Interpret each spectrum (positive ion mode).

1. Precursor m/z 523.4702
523.4713(1000) = precursor,95.0852(382) = C7H11+,109.1009(294) = C8H13+,211.2055(186) = C14H27O+,123.1167(177) = C9H15+,239.2368(129) = C16H31O+,97.1009(108) = C7H13+,137.1324(85) = C10H17+,111.1167(80) = C8H15+,151.1482(32) = C11H19+,193.1952(31) = C14H25+,221.2260(22) = C16H29+,125.1325(22) = C9H17+,165.1635(13),121.1011(12),184.0722(10),135.1179(8)
Assignment: Composition C33H63O4+; not identified further. Retention 64.6 min.

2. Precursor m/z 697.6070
311.2941(1000) = C20H39O2+,312.2975(689),409.3182(60),193.9806(50),256.8389(45),123.8499(44),169.1157(42),212.8181(42),466.4528(40),584.1126(40),640.5989(40),608.8165(40),320.0117(37),136.0535(37),613.8593(36)
Assignment: Composition C41H81N2O6+; not identified further. Another ion of the same compound would help confirm this. Retention 64.6 min.

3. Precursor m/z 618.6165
264.2687(1000) = C18H34N+,282.2794(209) = C18H36NO+,252.2688(132) = C17H34N+,250.2533(91) = C17H32N+,265.2721(45),354.3735(26)
Assignment: ceramide; Cer 18:1;O2/23:0; C41H81NO3; [M+H-H2O]+. Retention 64.7 min.

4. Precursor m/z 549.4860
549.4871(1000) = precursor,95.0852(334) = C7H11+,109.1009(218) = C8H13+,121.1010(165) = C9H13+,135.1167(160) = C10H15+,97.1009(153) = C7H13+,123.1166(149) = C9H15+,237.2210(126) = C16H29O+,137.1324(104) = C10H17+,239.2366(87) = C16H31O+,111.1166(79) = C8H15+,149.1323(73) = C11H17+,219.2105(69) = C16H27+,265.2524(50) = C18H33O+,107.0852(49) = C8H11+,211.2054(48) = C14H27O+,93.0695(42) = C7H9+,151.1481(34) = C11H19+
Assignment: Ion C35H65O4+, likely [M+H-H2O]+ of C35H66O5; structure open. Retention 64.7 min.

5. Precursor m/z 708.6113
437.3622(1000) = C27H49O4+,409.3313(556) = C25H45O4+,575.5034(479) = C37H67O4+,547.4717(205) = C35H63O4+,237.2212(125) = C16H29O+,265.2524(105) = C18H33O+,135.1168(81) = C10H15+,121.1011(78) = C9H13+,95.0852(75) = C7H11+,99.0802(68) = C6H11O+,109.1010(60) = C8H13+,219.2106(48) = C16H27+,97.1010(48) = C7H13+,127.1117(48) = C8H15O+,123.1167(46) = C9H15+,149.1324(44) = C11H17+,111.1167(30),247.2422(29)
Assignment: Lipid: TG 40:2 (C43H78O6, [M+NH4]+). Retention 64.8 min.

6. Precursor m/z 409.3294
409.3312(1000) = precursor,99.0802(228) = C6H11O+,95.0853(224) = C7H11+,135.1168(219) = C10H15+,121.1011(216) = C9H13+,97.1009(156) = C7H13+,109.1010(153) = C8H13+,237.2212(112) = C16H29O+,149.1324(109) = C11H17+,265.2524(105) = C18H33O+,123.1167(83) = C9H15+,111.1166(79) = C8H15+,219.2106(66) = C16H27+,137.1325(59) = C10H17+,93.0696(56) = C7H9+,107.0853(55) = C8H11+,247.2419(49) = C18H31+,163.1481(43) = C12H19+
Assignment: Composition C25H45O4+; not identified further. Retention 64.8 min.

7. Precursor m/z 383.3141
95.0852(1000) = C7H11+,109.1009(604) = C8H13+,123.1166(272) = C9H15+,97.1008(226) = C7H13+,383.3134(210) = precursor,137.1322(88) = C10H17+,99.0801(85) = C6H11O+,239.2370(63) = C16H31O+,111.1167(62) = C8H15+,327.0775(52),221.2259(30),151.1481(25),165.1638(23),93.0694(20)
Assignment: Composition C23H43O4+; not identified further. Retention 64.9 min.

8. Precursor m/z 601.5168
95.0852(1000) = C7H11+,109.1010(538) = C8H13+,121.1011(372) = C9H13+,93.0695(316) = C7H9+,135.1167(315) = C10H15+,123.1167(277) = C9H15+,107.0853(257) = C8H11+,97.1009(256) = C7H13+,149.1324(150) = C11H17+,133.1011(149) = C10H13+,91.0539(125) = C7H7+,137.1324(110) = C10H17+,119.0854(109) = C9H11+,147.1168(94) = C11H15+,161.1324(92) = C12H17+,163.1481(91) = C12H19+,105.0696(88) = C8H9+,111.1166(83) = C8H15+
Assignment: Ion C39H69O4+, likely [M+H-H2O]+ of C39H70O5; structure open. Likely class: Glycerolipids. Retention 64.9 min.

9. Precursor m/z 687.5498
687.5524(1000) = precursor,577.5182(262),409.3311(252) = C25H45O4+,383.3153(158) = C23H43O4+,431.3128(147) = C25H44NaO4+,599.5003(129),405.2974(88),265.2526(39) = C18H33O+,95.0852(31) = C7H11+,239.2367(27) = C16H31O+,109.1009(21) = C8H13+,135.1166(17) = C10H15+,121.1010(16) = C9H13+,123.1166(15) = C9H15+,97.1009(14) = C7H13+,247.2420(10),111.1166(10),411.3457(10)
Assignment: Ion C41H76NaO6+, likely [M+Na]+ of C41H76O6; structure open. Retention 65.0 min.

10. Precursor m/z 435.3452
435.3465(1000) = precursor,99.0801(441) = C6H11O+,95.0852(331) = C7H11+,263.2367(268) = C18H31O+,109.1009(237) = C8H13+,123.1167(172) = C9H15+,121.1010(114) = C9H13+,135.1167(92) = C10H15+,137.1323(85) = C10H17+,161.1324(83) = C12H17+,93.0695(77) = C7H9+,175.1479(76) = C13H19+,245.2259(76) = C18H29+,107.0853(70) = C8H11+,147.1167(70) = C11H15+,133.1011(69) = C10H13+,163.1479(67) = C12H19+,149.1324(66) = C11H17+
Assignment: Composition C27H47O4+; not identified further. Retention 65.1 min.

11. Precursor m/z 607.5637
607.5660(1000) = precursor,95.0853(268) = C7H11+,109.1010(213) = C8H13+,267.2683(144) = C18H35O+,97.1010(138) = C7H13+,123.1168(127) = C9H15+,111.1167(91) = C8H15+,137.1325(62) = C10H17+,249.2576(38) = C18H33+,151.1481(27) = C11H19+,125.1325(18) = C9H17+,165.1639(15) = C12H21+,193.1952(11) = C14H25+,495.2671(11),179.1789(10),341.3050(6)
Assignment: Composition C39H75O4+; not identified further. Retention 65.1 min.

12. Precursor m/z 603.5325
95.0853(1000) = C7H11+,603.5327(723) = precursor,109.1010(625) = C8H13+,121.1011(582) = C9H13+,135.1168(573) = C10H15+,97.1009(454) = C7H13+,265.2527(341) = C18H33O+,149.1325(298) = C11H17+,123.1167(286) = C9H15+,107.0853(244) = C8H11+,93.0696(239) = C7H9+,111.1167(220) = C8H15+,247.2422(182) = C18H31+,96.0886(136),137.1324(130) = C10H17+,163.1481(128) = C12H19+,151.1483(104) = C11H19+,110.1043(103)
Assignment: Ion C39H71O4+, likely [M+H-H2O]+ of C39H72O5; structure open. Likely class: Glycerolipids. Retention 65.2 min.

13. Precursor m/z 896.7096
184.0731(1000) = C5H15NO4P+,185.0772(123),124.9998(97) = C2H6O4P+,95.0851(54) = C7H11+,613.4839(47),135.1174(43) = C10H15+,186.0765(43),615.4941(38),656.5075(36),859.2346(34),123.1175(33),502.1342(32),289.9276(32),652.9114(31),480.3882(30),433.9788(30),528.1698(29),382.6767(29)
Assignment: Fragments are those of a phosphatidylcholine. Mass fits PC 44:3, C52H98NO8P, as [M+H]+. Retention 65.2 min.

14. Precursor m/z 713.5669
713.5687(1000) = precursor,575.5035(130) = C37H67O4+,435.3466(126) = C27H47O4+,457.3285(107) = C27H46NaO4+,597.4852(99) = C37H66NaO4+,411.3465(99) = C25H47O4+,409.3309(76) = C25H45O4+,433.3286(64),603.5345(52),431.3128(51) = C25H44NaO4+,625.5162(27),95.0853(21) = C7H11+,184.0727(20) = C9H12O4+•,263.2368(16) = C18H31O+,109.1009(15) = C8H13+,99.0801(13) = C6H11O+,265.2528(13) = C18H33O+,239.2369(12) = C16H31O+
Assignment: Ion C43H78NaO6+, likely [M+Na]+ of C43H78O6; structure open. Likely class: Glycerolipids. Retention 65.2 min.

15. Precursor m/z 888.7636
601.5184(1000) = C39H69O4+,589.4821(685) = C37H65O5+,591.4977(675) = C37H67O5+,95.0852(219) = C7H11+,271.2265(190) = C16H31O3+,109.1009(179) = C8H13+,135.1167(158) = C10H15+,265.2521(139) = C18H33O+,121.1011(132) = C9H13+,123.1166(118) = C9H15+,253.2156(114) = C16H29O2+,263.2368(113) = C18H31O+,617.5124(100) = C39H69O5+,575.5020(98) = C37H67O4+,184.0729(91),97.1007(80) = C7H13+,207.2104(69) = C15H27+,111.1166(62) = C8H15+
Assignment: Ion C55H102NO7+, likely [M+NH4]+ of C55H98O7; structure open. Retention 65.4 min.

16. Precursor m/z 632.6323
264.2685(1000) = C18H34N+,282.2792(221) = C18H36NO+,252.2687(135) = C17H34N+,265.2719(98),368.3891(26),283.2823(22)
Assignment: Level 3: Cer 18:1;O2/24:0 | C42H83NO3 | [M+H-H2O]+. Double-bond positions are not determined. Retention 65.5 min.

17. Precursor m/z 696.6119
423.3469(1000) = C26H47O4+,563.5037(873) = C36H67O4+,411.3470(561) = C25H47O4+,397.3312(450) = C24H45O4+,437.3623(316) = C27H49O4+,577.5188(182) = C37H69O4+,409.3315(181) = C25H45O4+,425.3629(135) = C26H49O4+,95.0853(126) = C7H11+,99.0802(123) = C6H11O+,251.2369(112) = C17H31O+,109.1010(96) = C8H13+,265.2525(96) = C18H33O+,121.1011(75) = C9H13+,135.1168(71) = C10H15+,239.2369(71) = C16H31O+,97.1010(70) = C7H13+,123.1167(65) = C9H15+
Assignment: Lipid: TG 39:1 (C42H78O6, [M+NH4]+). Retention 65.6 min.

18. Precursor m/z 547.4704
547.4709(1000) = precursor,95.0852(354) = C7H11+,121.1010(353) = C9H13+,135.1167(342) = C10H15+,109.1009(273) = C8H13+,237.2209(220) = C16H29O+,97.1009(206) = C7H13+,123.1167(175) = C9H15+,149.1324(169) = C11H17+,219.2102(149) = C16H27+,137.1324(135) = C10H17+,107.0852(113) = C8H11+,111.1166(83) = C8H15+,163.1481(80) = C12H19+,93.0695(78) = C7H9+,111.0802(54) = C7H11O+,263.2370(53) = C18H31O+,139.1114(48) = C9H15O+
Assignment: Ion C35H63O4+, likely [M+H-H2O]+ of C35H64O5; structure open. Likely class: Glycerolipids. Retention 65.6 min.

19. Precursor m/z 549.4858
549.4876(1000) = precursor,95.0853(536) = C7H11+,109.1010(339) = C8H13+,121.1011(281) = C9H13+,135.1169(263) = C10H15+,97.1010(243) = C7H13+,123.1167(239) = C9H15+,237.2212(163) = C16H29O+,137.1325(143) = C10H17+,149.1326(113) = C11H17+,111.1167(110) = C8H15+,239.2372(106) = C16H31O+,219.2108(98) = C16H27+,93.0696(83) = C7H9+,107.0855(81) = C8H11+,211.2059(61) = C14H27O+,265.2529(58) = C18H33O+,151.1481(50) = C11H19+
Assignment: Composition C35H65O4+; not identified further. Likely class: Glycerolipids. Retention 65.9 min.

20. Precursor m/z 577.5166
95.0853(1000) = C7H11+,577.5181(935) = precursor,109.1010(658) = C8H13+,135.1169(474) = C10H15+,97.1010(423) = C7H13+,123.1168(389) = C9H15+,121.1011(366) = C9H13+,265.2527(271) = C18H33O+,111.1168(218) = C8H15+,149.1325(202) = C11H17+,137.1324(165) = C10H17+,107.0854(156) = C8H11+,93.0696(150) = C7H9+,239.2370(145) = C16H31O+,247.2418(130) = C18H31+,151.1481(88) = C11H19+,163.1481(78) = C12H19+,96.0886(72)
Assignment: Composition C37H69O4+; not identified further. Likely class: Glycerolipids. Retention 66.2 min.

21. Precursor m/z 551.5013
551.5028(1000) = precursor,95.0853(338) = C7H11+,109.1010(265) = C8H13+,239.2368(226) = C16H31O+,123.1167(160) = C9H15+,97.1009(114) = C7H13+,137.1324(77) = C10H17+,111.1165(47) = C8H15+,221.2263(46) = C16H29+,151.1483(31) = C11H19+,125.1324(28) = C9H17+,165.1636(25) = C12H21+,121.1011(19) = C9H13+,135.1169(14) = C10H15+,179.1792(11),139.1487(10),238.2242(9),237.2207(9)
Assignment: Composition C35H67O4+; not identified further. Likely class: Glycerolipids. Retention 66.2 min.

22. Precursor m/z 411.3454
411.3470(1000) = precursor,99.0802(350) = C6H11O+,95.0853(211) = C7H11+,109.1010(149) = C8H13+,239.2369(135) = C16H31O+,123.1168(89) = C9H15+,97.1009(67) = C7H13+,137.1324(47) = C10H17+,111.1168(28) = C8H15+,221.2261(27) = C16H29+,127.1119(27) = C8H15O+,151.1484(17) = C11H19+,125.1325(14) = C9H17+,165.1635(12)
Assignment: Composition C25H47O4+; not identified further. Likely class: Glycerolipids. Retention 66.2 min.

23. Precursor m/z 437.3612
437.3622(1000) = precursor,99.0802(492) = C6H11O+,95.0853(346) = C7H11+,135.1168(300) = C10H15+,121.1011(299) = C9H13+,109.1010(280) = C8H13+,265.2525(221) = C18H33O+,97.1009(218) = C7H13+,149.1325(156) = C11H17+,247.2419(114) = C18H31+,111.1167(106) = C8H15+,123.1167(100) = C9H15+,107.0853(90) = C8H11+,127.1116(89) = C8H15O+,93.0696(80) = C7H9+,163.1481(58) = C12H19+,137.1325(48) = C10H17+,165.1637(48) = C12H21+
Assignment: Composition C27H49O4+; not identified further. Retention 66.3 min.

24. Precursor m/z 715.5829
715.5850(1000) = precursor,437.3622(170) = C27H49O4+,577.5186(160),459.3446(139) = C27H48NaO4+,411.3467(116) = C25H47O4+,599.5005(111) = C37H68NaO4+,433.3286(79),578.5226(40),600.5040(29),438.3664(28),460.3476(28),265.2523(21) = C18H33O+,412.3503(20),239.2368(16) = C16H31O+,99.0802(15) = C6H11O+,434.3323(14),95.0852(13) = C7H11+,109.1009(10) = C8H13+
Assignment: Ion C43H80NaO6+, likely [M+Na]+ of C43H80O6; structure open. Likely class: Glycerolipids. Retention 66.3 min.

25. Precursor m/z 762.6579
184.0732(1000),491.4091(545) = C31H55O4+,465.3937(419) = C29H53O4+,463.3781(412) = C29H51O4+,575.5036(219) = C37H67O4+,573.4878(213) = C37H65O4+,601.5193(175) = C39H69O4+,135.1168(148) = C10H15+,95.0853(107) = C7H11+,185.0769(94),237.2213(77) = C16H29O+,265.2526(73) = C18H33O+,109.1010(73) = C8H13+,121.1011(70) = C9H13+,263.2369(64) = C18H31O+,127.1116(52) = C8H15O+,155.1431(50) = C10H19O+,123.1168(50) = C9H15+
Assignment: Level 3: TG 44:3 | C47H84O6 | [M+NH4]+. Retention 66.5 min.

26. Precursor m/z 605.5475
605.5496(1000) = precursor,95.0852(394) = C7H11+,109.1010(278) = C8H13+,97.1009(217) = C7H13+,265.2525(208) = C18H33O+,135.1168(201) = C10H15+,121.1011(182) = C9H13+,123.1167(130) = C9H15+,111.1167(107) = C8H15+,149.1324(99) = C11H17+,247.2420(92) = C18H31+,267.2685(66) = C18H35O+,137.1324(61) = C10H17+,266.2556(57),107.0852(55) = C8H11+,93.0696(54) = C7H9+,163.1480(36) = C12H19+,165.1637(36) = C12H21+
Assignment: Ion C39H73O4+, likely [M+H-H2O]+ of C39H74O5; structure open. Likely class: Glycerolipids. Retention 66.5 min.

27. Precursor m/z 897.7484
897.7509(1000) = precursor,615.4957(132),641.5118(117) = C39H70NaO5+,321.2400(40) = C18H34NaO3+,617.5111(36),295.2246(24) = C16H32NaO3+,597.4854(23) = C37H66NaO4+,323.2560(23) = C18H36NaO3+,575.5042(22) = C37H67O4+,625.5170(21) = C39H70NaO4+,603.5339(19),616.4993(18),577.5192(17) = C37H69O4+,642.5156(16),614.4821(14),599.5001(13),640.4995(13),593.5141(12) = C37H69O5+
Assignment: Ion formula probably C55H102NaO7+. Retention 66.9 min.

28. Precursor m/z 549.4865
95.0853(1000) = C7H11+,121.1011(556) = C9H13+,109.1010(541) = C8H13+,135.1168(493) = C10H15+,97.1009(418) = C7H13+,123.1167(329) = C9H15+,549.4865(262) = precursor,107.0854(202) = C8H11+,93.0695(198) = C7H9+,137.1325(191) = C10H17+,149.1326(185) = C11H17+,219.2106(163) = C16H27+,111.0803(114) = C7H11O+,237.2210(98) = C16H29O+,111.1167(97) = C8H15+,313.2737(89) = C19H37O3+,239.2376(74) = C16H31O+,151.1480(62) = C11H19+
Assignment: Composition C35H65O4+; not identified further. Retention 67.1 min.

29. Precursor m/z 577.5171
577.5184(1000) = precursor,95.0853(368) = C7H11+,109.1010(268) = C8H13+,97.1009(177) = C7H13+,265.2524(167) = C18H33O+,121.1011(146) = C9H13+,135.1168(145) = C10H15+,123.1168(137) = C9H15+,239.2368(117) = C16H31O+,149.1325(85) = C11H17+,111.1166(76) = C8H15+,137.1324(68) = C10H17+,247.2421(68) = C18H31+,151.1480(47) = C11H19+,107.0853(45) = C8H11+,163.1482(37) = C12H19+,165.1638(36) = C12H21+,93.0695(31) = C7H9+
Assignment: Composition C37H69O4+; not identified further. Likely class: Glycerolipids. Retention 67.3 min.

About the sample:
Organism: Papio anubis
Mass spectrometer: LTQ Orbitrap Velos (Thermo Scientific)
Sample: material: fetal cardiac tissue
Project: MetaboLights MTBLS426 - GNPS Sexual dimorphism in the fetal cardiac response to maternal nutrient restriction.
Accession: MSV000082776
